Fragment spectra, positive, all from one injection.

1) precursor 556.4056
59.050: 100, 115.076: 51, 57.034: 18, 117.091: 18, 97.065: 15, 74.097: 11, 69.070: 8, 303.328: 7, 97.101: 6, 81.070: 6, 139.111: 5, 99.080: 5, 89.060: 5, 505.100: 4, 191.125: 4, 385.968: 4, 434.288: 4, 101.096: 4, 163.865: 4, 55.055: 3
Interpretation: Likely formula C27H54O10 ([M+NH4]+, ion C27H58NO10+). Class: Organooxygen compounds. Estimated probability 0.92. tR 8.0 min.
Peak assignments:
57.034 C3H5O+
59.050 C3H7O+
69.070 C5H9+
81.070 C6H9+
89.060 C4H9O2+
97.065 C6H9O+
97.101 C7H13+
99.080 C6H11O+
115.076 C6H11O2+
117.091 C6H13O2+
139.111 C9H15O+
Structure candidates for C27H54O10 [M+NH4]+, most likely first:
0.11 CC(O)COC(C)COC(C)COC(C)COC(C)COC(C)COC(C)COC(C)COCC1CO1 (in silico)
0.03 CC(CO)OCC(C)OCC(C)OCC(C)OCC(C)OCC(C)OCC(C)OCC(C)OCC1CO1 (in silico)
0.86 something else

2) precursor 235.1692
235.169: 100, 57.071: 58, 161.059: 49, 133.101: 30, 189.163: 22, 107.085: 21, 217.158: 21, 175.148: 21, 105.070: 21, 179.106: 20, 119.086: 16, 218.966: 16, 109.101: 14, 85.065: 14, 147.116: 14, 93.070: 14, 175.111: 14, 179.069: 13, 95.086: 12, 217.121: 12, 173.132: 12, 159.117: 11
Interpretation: The ion is C15H23O2+. Estimated probability 1.00. tR 8.2 min.
Peak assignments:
57.071 C4H9+
85.065 C5H9O+
93.070 C7H9+
95.086 C7H11+
105.070 C8H9+
107.085 C8H11+
109.101 C8H13+
119.086 C9H11+
133.101 C10H13+
159.117 C12H15+
173.132 C13H17+
175.111 C12H15O+
175.148 C13H19+
189.163 C14H21+
235.169 C15H23O2+ (precursor)

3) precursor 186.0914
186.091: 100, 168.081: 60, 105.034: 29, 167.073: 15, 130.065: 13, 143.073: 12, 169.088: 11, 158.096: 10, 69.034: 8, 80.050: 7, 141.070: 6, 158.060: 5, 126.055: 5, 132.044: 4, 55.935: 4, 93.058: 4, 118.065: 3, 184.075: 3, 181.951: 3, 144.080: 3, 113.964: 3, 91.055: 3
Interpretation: The ion is C12H12NO+. Estimated probability 0.99. tR 8.2 min.
Peak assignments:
69.034 C4H5O+
80.050 C5H6N+
91.055 C7H7+
105.034 C7H5O+
118.065 C8H8N+
130.065 C9H8N+
132.044 C8H6NO+
141.070 C11H9+
143.073 C10H9N+•
144.080 C10H10N+
158.060 C10H8NO+
158.096 C11H12N+
167.073 C12H9N+•
168.081 C12H10N+
169.088 C12H11N+•
186.091 C12H12NO+ (precursor)

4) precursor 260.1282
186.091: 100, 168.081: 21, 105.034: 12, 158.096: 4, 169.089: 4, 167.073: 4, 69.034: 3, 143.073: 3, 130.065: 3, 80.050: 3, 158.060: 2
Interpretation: Likely formula C15H17NO3 ([M+H]+, ion C15H18NO3+). Estimated probability 0.75. tR 8.2 min.
Peak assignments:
105.034 C7H5O+
158.096 C11H12N+
168.081 C12H10N+
186.091 C12H12NO+

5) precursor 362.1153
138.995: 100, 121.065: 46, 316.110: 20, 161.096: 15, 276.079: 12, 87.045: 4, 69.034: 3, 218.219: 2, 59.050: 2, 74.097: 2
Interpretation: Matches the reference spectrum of bezafibrate. Formula C19H20ClNO4, ion [M+H]+, structure CC(C)(Oc1ccc(CCNC(=O)c2ccc(Cl)cc2)cc1)C(=O)O. Belongs to Benzenoids / Benzene and substituted derivatives. tR 8.2 min.
Peak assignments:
87.045 C4H7O2+ (piece *C(C)(C)C(=O)O)
121.065 C8H9O+
138.995 C7H4ClO+ (piece *C(=O)c1ccc(Cl)cc1)
161.096 C11H13O+
276.079 C15H15ClNO2+ (piece *Oc1ccc(CCNC(=O)c2ccc(Cl)cc2)cc1)
316.110 C18H19ClNO2+

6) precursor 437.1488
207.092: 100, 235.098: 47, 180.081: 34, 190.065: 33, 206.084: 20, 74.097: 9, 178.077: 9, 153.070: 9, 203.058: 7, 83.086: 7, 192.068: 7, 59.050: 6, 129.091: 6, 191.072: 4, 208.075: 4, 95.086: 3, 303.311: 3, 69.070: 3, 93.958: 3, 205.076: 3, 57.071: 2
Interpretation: Putatively Losartan carboxylic acid (C22H21ClN6O2, [M+H]+): CCCCc1nc(Cl)c(C(=O)O)n1Cc1ccc(-c2ccccc2-c2nn[nH]n2)cc1. (Benzene and substituted derivatives). tR 8.1 min.
Peak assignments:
153.070 C12H9+
180.081 C13H10N+
190.065 C14H8N+
203.058 C8H12ClN2O2+ (piece *n1c(CCCC)nc(Cl)c1C(=O)O)
205.076 C14H9N2+
206.084 C14H10N2+•
207.092 C14H11N2+
235.098 C14H11N4+ (piece *Cc1ccc(-c2ccccc2-c2nn[nH]n2)cc1)

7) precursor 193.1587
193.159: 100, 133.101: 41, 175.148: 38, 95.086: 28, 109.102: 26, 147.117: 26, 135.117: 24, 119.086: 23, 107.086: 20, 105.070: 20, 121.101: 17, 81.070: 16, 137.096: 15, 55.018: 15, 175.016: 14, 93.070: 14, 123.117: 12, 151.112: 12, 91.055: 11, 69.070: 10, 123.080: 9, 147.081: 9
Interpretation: The ion is C13H21O+. Estimated probability 1.00. tR 8.2 min.
Peak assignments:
55.018 C3H3O+
69.070 C5H9+
81.070 C6H9+
91.055 C7H7+
93.070 C7H9+
95.086 C7H11+
105.070 C8H9+
107.086 C8H11+
109.102 C8H13+
119.086 C9H11+
121.101 C9H13+
123.080 C8H11O+
123.117 C9H15+
133.101 C10H13+
135.117 C10H15+
137.096 C9H13O+
147.117 C11H15+
151.112 C10H15O+
175.148 C13H19+
193.159 C13H21O+ (precursor)

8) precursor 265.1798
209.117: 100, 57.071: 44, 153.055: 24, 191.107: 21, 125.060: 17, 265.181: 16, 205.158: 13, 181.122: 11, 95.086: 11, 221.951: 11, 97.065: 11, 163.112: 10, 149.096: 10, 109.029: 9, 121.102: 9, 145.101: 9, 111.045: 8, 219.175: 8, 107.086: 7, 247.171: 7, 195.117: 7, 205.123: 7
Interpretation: The ion is C16H25O3+. Estimated probability 0.98. tR 8.1 min.
Peak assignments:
57.071 C4H9+
95.086 C7H11+
97.065 C6H9O+
107.086 C8H11+
109.029 C6H5O2+
111.045 C6H7O2+
121.102 C9H13+
125.060 C7H9O2+
145.101 C11H13+
149.096 C10H13O+
153.055 C8H9O3+
163.112 C11H15O+
181.122 C11H17O2+
191.107 C12H15O2+
195.117 C15H15+
205.123 C13H17O2+
205.158 C14H21O+
209.117 C12H17O3+
219.175 C15H23O+
265.181 C16H25O3+ (precursor)

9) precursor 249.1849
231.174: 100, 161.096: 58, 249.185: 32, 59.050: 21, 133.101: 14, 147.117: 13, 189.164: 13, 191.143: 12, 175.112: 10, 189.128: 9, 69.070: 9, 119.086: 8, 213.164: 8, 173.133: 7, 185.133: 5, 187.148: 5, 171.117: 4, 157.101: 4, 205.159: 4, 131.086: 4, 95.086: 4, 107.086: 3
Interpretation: Likely formula C16H24O2 ([M+H]+, ion C16H25O2+). Estimated probability 0.82. tR 8.4 min.
Peak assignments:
59.050 C3H7O+
69.070 C5H9+
119.086 C9H11+
133.101 C10H13+
147.117 C11H15+
161.096 C11H13O+
171.117 C13H15+
173.133 C13H17+
175.112 C12H15O+
185.133 C14H17+
187.148 C14H19+
189.128 C13H17O+
189.164 C14H21+
191.143 C13H19O+
213.164 C16H21+
231.174 C16H23O+
249.185 C16H25O2+ (precursor)

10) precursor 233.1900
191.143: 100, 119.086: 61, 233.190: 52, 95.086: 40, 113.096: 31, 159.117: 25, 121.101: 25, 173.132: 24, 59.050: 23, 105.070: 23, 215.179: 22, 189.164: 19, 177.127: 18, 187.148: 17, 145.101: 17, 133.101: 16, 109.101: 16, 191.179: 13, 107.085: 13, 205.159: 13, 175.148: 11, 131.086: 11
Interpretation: The ion is C16H25O+. Estimated probability 1.00. tR 8.4 min.
Peak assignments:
59.050 C3H7O+
95.086 C7H11+
105.070 C8H9+
107.085 C8H11+
109.101 C8H13+
113.096 C7H13O+
119.086 C9H11+
121.101 C9H13+
131.086 C10H11+
133.101 C10H13+
145.101 C11H13+
159.117 C12H15+
173.132 C13H17+
175.148 C13H19+
177.127 C12H17O+
187.148 C14H19+
189.164 C14H21+
191.143 C13H19O+
191.179 C14H23+
205.159 C14H21O+
215.179 C16H23+
233.190 C16H25O+ (precursor)

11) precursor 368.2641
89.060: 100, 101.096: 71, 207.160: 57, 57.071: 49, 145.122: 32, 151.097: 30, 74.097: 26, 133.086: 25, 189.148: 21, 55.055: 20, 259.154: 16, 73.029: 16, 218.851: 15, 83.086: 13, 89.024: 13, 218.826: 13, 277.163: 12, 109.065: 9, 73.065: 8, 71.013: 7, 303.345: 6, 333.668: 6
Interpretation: The ion is C17H38NO7+. Estimated probability 0.97. tR 8.3 min.
Peak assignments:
55.055 C4H7+
57.071 C4H9+
71.013 C3H3O2+
73.029 C3H5O2+
73.065 C4H9O+
83.086 C6H11+
89.024 C3H5O3+
89.060 C4H9O2+
101.096 C6H13O+
109.065 C7H9O+
133.086 C6H13O3+
145.122 C8H17O2+
151.097 C6H15O4+
189.148 C10H21O3+
207.160 C10H23O4+

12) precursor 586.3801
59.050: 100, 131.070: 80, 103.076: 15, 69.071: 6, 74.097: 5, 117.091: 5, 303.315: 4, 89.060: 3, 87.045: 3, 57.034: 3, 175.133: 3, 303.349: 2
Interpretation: Likely formula C27H52O12 ([M+NH4]+, ion C27H56NO12+). Estimated probability 0.95. tR 8.2 min.
Peak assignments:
59.050 C3H7O+
69.071 C5H9+
103.076 C5H11O2+
117.091 C6H13O2+
131.070 C6H11O3+

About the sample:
Source given for the study: environmental samples
Mass spectrometer: Q Exactive HF
Study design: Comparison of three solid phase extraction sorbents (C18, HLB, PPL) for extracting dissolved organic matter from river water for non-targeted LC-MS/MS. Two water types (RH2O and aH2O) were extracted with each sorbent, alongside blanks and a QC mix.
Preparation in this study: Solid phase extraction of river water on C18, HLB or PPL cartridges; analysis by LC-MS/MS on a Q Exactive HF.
Extract: HLB solid phase extraction
Material: river water dissolved organic matter
Data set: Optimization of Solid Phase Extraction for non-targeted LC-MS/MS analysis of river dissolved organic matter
